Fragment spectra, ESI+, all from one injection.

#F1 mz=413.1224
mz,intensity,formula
335.091,100,C20H15O5+ loss of C2H6O3
395.112,51,C22H19O7+ loss of H2O
363.086,17,C21H15O6+ loss of CH6O2
322.083,10,C19H14O5+•
309.039,10,
321.076,10,C19H13O5+ loss of C3H8O3
306.052,10,
307.060,10,C18H11O5+
345.075,8,
281.044,7,C16H9O5+
353.102,4,
74.097,4,
293.044,3,
57.034,3,
Assignment: C22H21O8+; most likely C22H20O8 as [M+H]+. No structure assigned. Class: Naphthacenes. (p = 0.98). RT = 334 s

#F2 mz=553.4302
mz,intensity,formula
89.060,100,C4H9O2+
57.070,59,C4H9+
71.086,54,C5H11+
133.086,38,C6H13O3+
85.102,27,C6H13+
74.097,20,
69.070,7,C5H9+
73.065,7,C4H9O+
177.112,6,C8H17O4+
87.044,5,C4H7O2+
139.123,4,
117.091,3,
535.296,3,
83.086,3,
Assignment: C29H61O9+; most likely C29H60O9 as [M+H]+. No structure assigned. Class: Organooxygen compounds. (p = 0.98). RT = 339 s.
Structure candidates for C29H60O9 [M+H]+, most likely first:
  CCCCCCCCCCCCCOCCOCCOCCOCCOCCOCCOCCOCCO, p=0.27
  CCCCCCC(C)CCCCCOCCOCCOCCOCCOCCOCCOCCOCCO (in silico), p=0.03
  other, p=0.70

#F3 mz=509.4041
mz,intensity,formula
89.060,100,
57.070,58,C4H9+
71.086,54,C5H11+
133.086,36,
85.102,29,C6H13+
74.097,13,
69.070,6,C5H9+
177.112,6,
73.065,5,C4H9O+
87.044,3,
99.117,3,
117.091,3,
83.086,3,
111.117,2,
Assignment: Composition C27H57O8+; not identified further. Class: Organooxygen compounds. (p = 1.00). RT = 339 s

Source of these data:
Organism or sample type: Streptomyces sp.
Acquired on: Q Exactive HF
Method: high mass range acquisition
Project: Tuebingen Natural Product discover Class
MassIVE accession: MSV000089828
